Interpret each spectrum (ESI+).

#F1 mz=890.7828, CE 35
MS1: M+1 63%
{"data": [[855.745,2],[747.613,3],[617.516,96,"C39H69O5+"],[603.536,9,"C39H71O4+"],[599.505,7],[591.500,63,"C37H67O5+"],[589.485,9],[579.533,4],[577.521,100,"C37H69O4+"],[575.505,5,"C37H67O4+"],[573.489,10,"C37H65O4+"],[493.391,7],[491.376,2],[467.374,6],[339.290,4,"C21H39O3+"],[313.274,3,"C19H37O3+"],[279.233,9,"C18H31O2+"],[277.217,7],[265.253,4,"C18H33O+"],[261.222,6,"C18H29O+"],[247.243,3],[243.212,3,"C18H27+"],[239.238,2,"C16H31O+"],[169.123,6],[163.149,3],[153.128,3,"C10H17O+"],[149.133,4],[137.133,2],[135.117,6],[123.117,5],[121.101,6],[109.101,11,"C8H13+"],[107.086,5],[97.101,3],[95.086,17,"C7H11+"],[93.070,5]]}
Call: Level 3: C55H100O7 | [M+NH4]+ | TG 52:3;O or isomer. It comes off at 11.2 min.

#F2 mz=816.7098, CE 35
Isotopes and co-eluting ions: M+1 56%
{"data": [[602.524,85],[601.521,24,"C39H69O4+"],[600.507,26],[576.508,77],[575.505,24,"C37H67O4+"],[574.493,89],[573.489,41,"C37H65O4+"],[572.477,20],[548.477,13],[547.475,9,"C35H63O4+"],[546.462,85],[545.458,34,"C35H61O4+"],[544.447,23],[522.463,36],[521.456,21,"C33H61O4+"],[520.446,100],[519.442,44,"C33H59O4+"],[518.430,66],[517.427,36,"C33H57O4+"],[340.294,9],[338.278,10],[337.274,17,"C21H37O3+"],[311.259,15,"C19H35O3+"],[189.164,8,"C14H21+"],[163.148,13,"C12H19+"],[149.133,10,"C11H17+"],[147.117,8,"C11H15+"],[135.117,27],[123.117,13,"C9H15+"],[121.101,31],[119.086,9,"C9H11+"],[109.101,15,"C8H13+"],[107.086,17,"C8H11+"],[97.101,11,"C7H13+"],[95.086,41,"C7H11+"],[93.070,18,"C7H9+"]]}
Call: triacylglycerol; TG 48:4; C51H90O6; [M+NH4]+. It comes off at 11.2 min.

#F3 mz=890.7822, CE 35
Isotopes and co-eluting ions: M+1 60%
{"data": [[619.532,5,"C39H71O5+"],[617.515,100,"C39H69O5+"],[605.554,2],[603.536,5,"C39H71O4+"],[601.520,3],[591.500,61,"C37H67O5+"],[589.485,4,"C37H65O5+"],[577.520,46,"C37H69O4+"],[575.505,11,"C37H67O4+"],[573.488,6,"C37H65O4+"],[493.390,2],[477.396,2],[353.270,3],[339.291,7,"C21H39O3+"],[313.275,3],[279.232,17,"C18H31O2+"],[265.253,3],[261.222,3],[251.238,8,"C17H31O+"],[243.211,2],[233.227,2],[183.138,16,"C11H19O2+"],[169.159,5,"C11H21O+"],[163.148,2],[153.127,6,"C10H17O+"],[151.149,2],[149.133,3],[137.133,2],[135.117,6],[123.117,3],[121.101,6],[109.101,7,"C8H13+"],[107.085,3],[97.101,3],[95.085,11,"C7H11+"],[93.070,4,"C7H9+"]]}
Call: C55H104NO7+; most likely C55H100O7 as [M+NH4]+. No structure assigned. Confidence 0.99. It comes off at 11.0 min.

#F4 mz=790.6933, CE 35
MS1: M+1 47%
{"data": [[773.564,4],[717.570,1],[591.362,3],[575.507,2],[573.490,3],[547.474,48,"C35H63O4+"],[526.678,1],[519.489,2],[519.442,100,"C33H59O4+"],[493.427,4,"C31H57O4+"],[493.391,2],[491.411,9,"C31H55O4+"],[491.376,1],[442.929,1],[337.130,1],[311.259,2],[237.222,5,"C16H29O+"],[227.201,1],[221.139,2],[219.212,2],[209.191,3],[177.113,4],[163.148,1],[149.133,2],[135.117,6],[133.086,9],[123.117,2],[121.101,6],[111.117,2],[109.101,3],[107.086,2],[97.101,4],[95.086,6,"C7H11+"],[93.070,3],[89.060,10],[87.044,1]]}
Call: Lipid: TG 46:3 (C49H88O6, [M+NH4]+). It comes off at 11.0 min.

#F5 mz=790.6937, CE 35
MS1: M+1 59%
{"data": [[773.668,3],[601.521,11,"C39H69O4+ loss of C10H23NO2"],[575.504,10,"C37H67O4+"],[573.489,46,"C37H65O4+"],[547.473,46,"C35H63O4+"],[545.458,9,"C35H61O4+"],[519.442,100,"C33H59O4+"],[493.471,1],[493.427,63,"C31H57O4+"],[491.453,1],[491.411,31,"C31H55O4+"],[311.259,2],[283.228,1],[265.253,2],[263.238,4],[257.212,1],[237.222,5,"C16H29O+"],[219.211,3],[209.190,2],[191.180,1],[183.175,2],[163.149,2],[149.133,3],[137.133,3],[135.117,8],[133.086,2],[123.117,4,"C9H15+"],[121.101,9],[111.117,2],[109.101,8,"C8H13+"],[107.086,4],[97.101,5,"C7H13+"],[95.086,13,"C7H11+"],[93.070,4,"C7H9+"],[91.054,1],[89.060,1]]}
Call: Lipid: TG 46:3 (C49H88O6, [M+NH4]+). It comes off at 11.0 min.

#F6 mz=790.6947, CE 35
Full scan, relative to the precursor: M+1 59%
{"data": [[603.536,11,"C39H71O4+ loss of C10H21NO2"],[601.521,7,"C39H69O4+ loss of C10H23NO2"],[575.505,100,"C37H67O4+"],[573.490,20,"C37H65O4+"],[549.489,3],[547.474,60,"C35H63O4+"],[545.458,18,"C35H61O4+"],[521.458,10,"C33H61O4+"],[519.442,47,"C33H59O4+"],[517.427,62,"C33H57O4+"],[495.443,15,"C31H59O4+"],[493.427,63,"C31H57O4+"],[491.411,47,"C31H55O4+"],[339.291,7,"C21H39O3+"],[337.274,5,"C21H37O3+"],[313.274,5,"C19H37O3+"],[311.259,9,"C19H35O3+"],[285.243,3],[283.227,3],[265.253,3],[263.238,4,"C18H31O+"],[239.238,3],[181.159,4],[163.148,7,"C12H19+"],[149.133,3],[137.133,4],[135.117,9],[123.117,6,"C9H15+"],[121.101,17],[111.117,3],[109.101,13,"C8H13+"],[107.085,7,"C8H11+"],[97.101,6,"C7H13+"],[97.065,3],[95.085,21,"C7H11+"],[93.070,8,"C7H9+"]]}
Call: Level 3: TG 46:3 | C49H88O6 | [M+NH4]+. Only the total of carbons and double bonds is known. It comes off at 11.1 min.

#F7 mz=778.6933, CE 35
{"data": [[760.753,30],[744.474,27],[603.538,48],[575.503,67,"C37H67O4+"],[547.476,43],[535.473,63,"C34H63O4+"],[519.442,73,"C33H59O4+"],[507.442,100,"C32H59O4+"],[505.428,46,"C32H57O4+"],[503.503,24],[481.428,83],[479.412,46],[479.376,78,"C29H51O5+"],[333.204,24],[206.090,19],[204.843,22],[201.196,23],[182.049,25],[177.113,49],[175.850,22],[133.086,95],[125.885,20],[125.008,18,"C2H5O6+"],[121.101,21],[115.053,13],[109.101,38,"C8H13+"],[97.101,15,"C7H13+"],[95.086,55,"C7H11+"],[90.063,16],[89.060,90],[87.044,19,"C4H7O2+"],[85.101,13,"C6H13+"]]}
Call: C48H92NO6+; most likely C48H88O6 as [M+NH4]+. No structure assigned. Confidence 0.92. It comes off at 11.1 min.

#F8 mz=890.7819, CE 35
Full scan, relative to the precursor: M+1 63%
{"data": [[855.744,6,"C55H99O6+ loss of H2O + NH3"],[619.532,5],[617.516,100,"C39H69O5+"],[603.535,9,"C39H71O4+"],[601.521,4],[599.505,17],[593.515,10],[591.500,61],[589.485,4],[579.535,4],[577.521,92],[575.505,41,"C37H67O4+"],[573.489,17],[517.426,4],[491.413,4],[491.374,4],[475.379,3],[339.290,7],[313.275,7],[279.233,9],[265.253,3],[261.222,9],[243.211,5],[233.227,4],[163.148,3],[149.133,5],[147.117,5],[135.117,7],[123.117,4],[121.101,8],[109.101,11],[107.086,5],[99.080,3],[97.101,4],[95.086,18],[93.070,7]]}
Call: Tentative: TG 52:3;O (C55H100O7, [M+NH4]+). It comes off at 11.1 min.

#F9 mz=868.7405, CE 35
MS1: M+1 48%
{"data": [[851.714,13,"C55H95O6+ loss of NH3"],[833.706,5,"C55H93O5+ loss of H2O + NH3"],[599.505,5,"C39H67O4+"],[597.489,90,"C39H65O4+"],[577.521,22,"C37H69O4+"],[573.489,100,"C37H65O4+"],[571.473,93,"C37H63O4+"],[569.459,3],[551.505,16,"C35H67O4+"],[523.459,3],[467.374,4,"C28H51O5+"],[317.248,4,"C21H33O2+"],[311.259,4],[263.237,5,"C18H31O+"],[261.222,11,"C18H29O+"],[237.222,4,"C16H29O+"],[219.212,3],[163.148,3],[161.133,3],[159.117,3],[149.133,6,"C11H17+"],[147.117,4,"C11H15+"],[137.133,4,"C10H17+"],[135.117,9],[133.101,6,"C10H13+"],[131.086,3],[123.117,4,"C9H15+"],[121.101,16],[119.086,4,"C9H11+"],[109.101,12,"C8H13+"],[107.086,10,"C8H11+"],[105.070,4],[97.101,3],[95.086,21,"C7H11+"],[93.070,10,"C7H9+"],[91.054,4]]}
Call: [M+NH4]+ of TG 52:6, C55H94O6 (rule-based lipid annotation). It comes off at 11.2 min.

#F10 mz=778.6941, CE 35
{"data": [[603.535,13,"C39H71O4+ loss of C9H21NO2"],[589.521,24,"C38H69O4+ loss of C10H23NO2"],[575.505,36,"C37H67O4+"],[563.505,20,"C36H67O4+"],[561.489,98,"C36H65O4+"],[547.474,27,"C35H63O4+"],[535.474,32,"C34H63O4+"],[533.459,14,"C34H61O4+"],[524.532,10],[521.456,11,"C33H61O4+"],[519.442,66,"C33H59O4+"],[507.442,100,"C32H59O4+"],[506.668,6],[505.424,8,"C32H57O4+"],[493.427,59,"C31H57O4+"],[491.412,24,"C31H55O4+"],[481.427,86,"C30H57O4+"],[479.411,64,"C30H55O4+"],[479.376,10,"C29H51O5+"],[292.784,6],[265.254,5],[251.238,5,"C17H31O+"],[237.222,5,"C16H29O+"],[177.112,10],[149.133,7,"C11H17+"],[135.117,15],[133.086,23],[123.117,8,"C9H15+"],[121.101,15],[117.091,5,"C6H13O2+"],[109.101,23,"C8H13+"],[97.101,15,"C7H13+"],[95.086,35,"C7H11+"],[93.070,7,"C7H9+"],[89.060,22],[85.101,6,"C6H13+"]]}
Call: Tentative composition C48H92NO6+. It comes off at 11.2 min.

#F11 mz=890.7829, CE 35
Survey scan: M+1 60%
{"data": [[747.612,3],[617.516,83,"C39H69O5+"],[603.536,9,"C39H71O4+"],[599.505,9],[591.500,67,"C37H67O5+"],[589.485,4,"C37H65O5+"],[579.538,4],[577.521,100,"C37H69O4+"],[575.505,9,"C37H67O4+"],[573.489,11,"C37H65O4+"],[493.389,3],[467.374,6,"C28H51O5+"],[339.291,5,"C21H39O3+"],[313.274,5,"C19H37O3+"],[279.233,16,"C18H31O2+"],[277.216,4],[265.253,6,"C18H33O+"],[261.222,9,"C18H29O+"],[247.242,3],[243.211,3],[239.238,4],[233.227,3],[173.133,3],[169.123,7,"C10H17O2+"],[151.149,3],[147.117,3],[137.133,3],[135.117,11],[133.101,4],[123.117,7,"C9H15+"],[121.101,9],[109.101,16,"C8H13+"],[107.086,7,"C8H11+"],[97.101,4,"C7H13+"],[95.086,22,"C7H11+"],[93.070,8,"C7H9+"]]}
Call: C55H104NO7+; most likely C55H100O7 as [M+NH4]+. No structure assigned. Confidence 0.98. It comes off at 11.2 min.

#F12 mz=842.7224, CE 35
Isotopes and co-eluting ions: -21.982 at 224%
{"data": [[825.697,5,"C53H93O6+ loss of NH3"],[599.505,51,"C39H67O4+"],[576.937,3],[571.476,6],[562.105,3],[547.473,3],[545.458,100,"C35H61O4+"],[509.425,3],[467.374,6,"C28H51O5+"],[363.327,3],[339.340,3],[337.275,3],[336.270,3],[328.277,3],[263.237,7,"C18H31O+"],[215.029,3],[161.946,2],[135.117,6],[133.994,2],[133.101,3],[132.029,2],[123.117,4],[121.101,5],[114.082,2],[109.101,5,"C8H13+"],[108.121,2],[107.086,5,"C8H11+"],[101.984,2],[95.085,8,"C7H11+"],[93.070,3],[92.058,2]]}
Call: C53H96NO6+; most likely C53H92O6 as [M+NH4]+. No structure assigned. Confidence 0.97. It comes off at 11.1 min.

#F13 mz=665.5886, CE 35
{"data": [[609.403,13],[558.552,13],[553.333,22],[501.182,10],[441.209,11],[402.902,10],[369.353,100,"C27H45+"],[362.934,13],[322.128,10],[279.232,13,"C18H31O2+"],[243.210,12,"C18H27+"],[233.227,12,"C17H29+"],[227.201,11,"C14H27O2+"],[215.181,12],[195.132,9],[177.113,16],[161.133,24,"C12H17+"],[147.117,21,"C11H15+"],[133.086,33],[109.101,16,"C8H13+"],[89.060,50],[87.044,17,"C4H7O2+"]]}
Call: C45H77O3+; most likely C45H76O3 as [M+H]+. No structure assigned. Confidence 0.99. It comes off at 11.0 min.

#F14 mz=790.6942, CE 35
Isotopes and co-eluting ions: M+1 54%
{"data": [[773.566,5],[603.536,38,"C39H71O4+ loss of C10H21NO2"],[577.522,5,"C37H69O4+"],[575.505,82,"C37H67O4+"],[573.486,5,"C37H65O4+"],[549.489,100,"C35H65O4+"],[547.473,44,"C35H63O4+"],[545.458,18,"C35H61O4+"],[521.457,7,"C33H61O4+"],[519.442,41,"C33H59O4+"],[517.426,49,"C33H57O4+"],[493.427,37,"C31H57O4+"],[491.411,56,"C31H55O4+"],[339.290,15,"C21H39O3+"],[313.275,14,"C19H37O3+"],[311.259,11,"C19H35O3+"],[285.243,7,"C17H33O3+"],[265.253,8,"C18H33O+"],[237.222,7,"C16H29O+"],[207.175,5,"C14H23O+"],[191.180,5,"C14H23+"],[189.164,10,"C14H21+"],[163.148,7,"C12H19+"],[135.117,15],[133.101,6,"C10H13+"],[133.086,8],[123.117,11,"C9H15+"],[121.101,19],[119.086,5,"C9H11+"],[109.101,14,"C8H13+"],[107.085,9,"C8H11+"],[97.101,8,"C7H13+"],[97.065,5,"C6H9O+"],[95.085,27,"C7H11+"],[93.070,9,"C7H9+"],[89.060,10]]}
Call: [M+NH4]+ of TG 46:3, C49H88O6 (rule-based lipid annotation). It comes off at 11.2 min.

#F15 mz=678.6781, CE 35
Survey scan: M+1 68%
{"data": [[660.667,39,"C44H86NO2+ loss of H2O"],[642.656,11,"C44H84NO+ loss of 2 H2O"],[630.657,4,"C43H84NO+ loss of CH4O2"],[310.311,6,"C20H40NO+"],[292.301,50,"C20H38N+"],[282.280,12,"C18H36NO+"],[282.197,2],[280.301,4,"C19H38N+"],[274.853,2],[267.126,2],[264.269,100,"C18H34N+"],[252.269,8,"C17H34N+"],[193.776,2],[125.887,2],[104.082,2],[95.086,2],[82.065,5,"C5H8N+"],[79.054,2]]}
Call: Lipid: Cer 44:1;O2 (C44H87NO3, [M+H]+). It comes off at 11.0 min.

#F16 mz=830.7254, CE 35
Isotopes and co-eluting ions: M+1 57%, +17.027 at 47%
{"data": [[599.505,18,"C39H67O4+"],[587.504,18,"C38H67O4+"],[573.489,30,"C37H65O4+"],[567.967,7],[559.474,46,"C36H63O4+"],[545.458,35,"C35H61O4+"],[535.473,11,"C34H63O4+"],[533.458,100,"C34H61O4+"],[311.296,11,"C20H39O2+"],[255.826,8],[209.991,8],[194.121,6],[161.859,6],[125.167,6],[121.101,7],[109.101,9,"C8H13+"],[97.101,5,"C7H13+"],[95.086,16,"C7H11+"],[93.070,8,"C7H9+"]]}
Call: [M+NH4]+ of TG 49:4, C52H92O6 (rule-based lipid annotation). Only the total of carbons and double bonds is known. It comes off at 11.3 min.

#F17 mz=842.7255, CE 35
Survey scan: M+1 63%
{"data": [[825.699,8,"C53H93O6+ loss of NH3"],[807.688,2],[599.505,50,"C39H67O4+"],[573.489,4],[571.474,29,"C37H63O4+"],[547.474,23,"C35H63O4+"],[545.458,100,"C35H61O4+"],[543.442,8,"C35H59O4+"],[337.275,2],[317.248,1],[311.259,1],[283.227,2],[263.237,6,"C18H31O+"],[261.222,3],[245.227,2],[237.221,2],[209.190,2],[191.180,2],[175.148,2],[163.148,2],[161.133,2],[149.132,4],[147.117,2],[137.133,2],[135.117,7],[133.101,3],[123.117,4],[121.101,9],[119.086,2],[109.101,9,"C8H13+"],[107.085,5,"C8H11+"],[105.070,2],[97.101,3],[95.085,13,"C7H11+"],[93.070,6,"C7H9+"],[91.054,2]]}
Call: Lipid: TG 50:5 (C53H92O6, [M+NH4]+). Only the total of carbons and double bonds is known. It comes off at 11.1 min.

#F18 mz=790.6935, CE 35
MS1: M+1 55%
{"data": [[603.537,30,"C39H71O4+ loss of C10H21NO2"],[577.522,4],[575.505,100,"C37H67O4+"],[573.489,7,"C37H65O4+"],[549.489,58,"C35H65O4+"],[547.520,4],[547.474,51,"C35H63O4+"],[545.459,19,"C35H61O4+"],[521.458,6,"C33H61O4+"],[519.443,38,"C33H59O4+"],[517.427,52,"C33H57O4+"],[495.443,13,"C31H59O4+"],[493.427,40,"C31H57O4+"],[491.412,61,"C31H55O4+"],[339.291,7,"C21H39O3+"],[337.275,8,"C21H37O3+"],[313.275,12,"C19H37O3+"],[311.259,8,"C19H35O3+"],[285.243,6,"C17H33O3+"],[265.254,4,"C18H33O+"],[263.239,4],[239.238,4],[237.222,4],[189.165,5,"C14H21+"],[181.159,5,"C12H21O+"],[163.149,11,"C12H19+"],[135.117,13],[123.117,8,"C9H15+"],[121.102,18],[109.102,13,"C8H13+"],[107.086,9,"C8H11+"],[97.101,9,"C7H13+"],[97.065,6,"C6H9O+"],[95.086,28,"C7H11+"],[93.070,11,"C7H9+"],[89.060,4]]}
Call: triacylglycerol; TG 46:3; C49H88O6; [M+NH4]+. It comes off at 11.2 min.

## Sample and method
Source: Homo sapiens
Instrument: Obitrap ID-X Tribrid
Study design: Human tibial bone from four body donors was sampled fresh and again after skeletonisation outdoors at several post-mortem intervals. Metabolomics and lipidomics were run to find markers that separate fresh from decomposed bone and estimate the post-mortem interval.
Decomposition stage: Fresh
Method: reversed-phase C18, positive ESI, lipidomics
Clinical group: deceased body donor
Material: tibial bone
Time: 2-10 days (fresh, pre-placement)
Study: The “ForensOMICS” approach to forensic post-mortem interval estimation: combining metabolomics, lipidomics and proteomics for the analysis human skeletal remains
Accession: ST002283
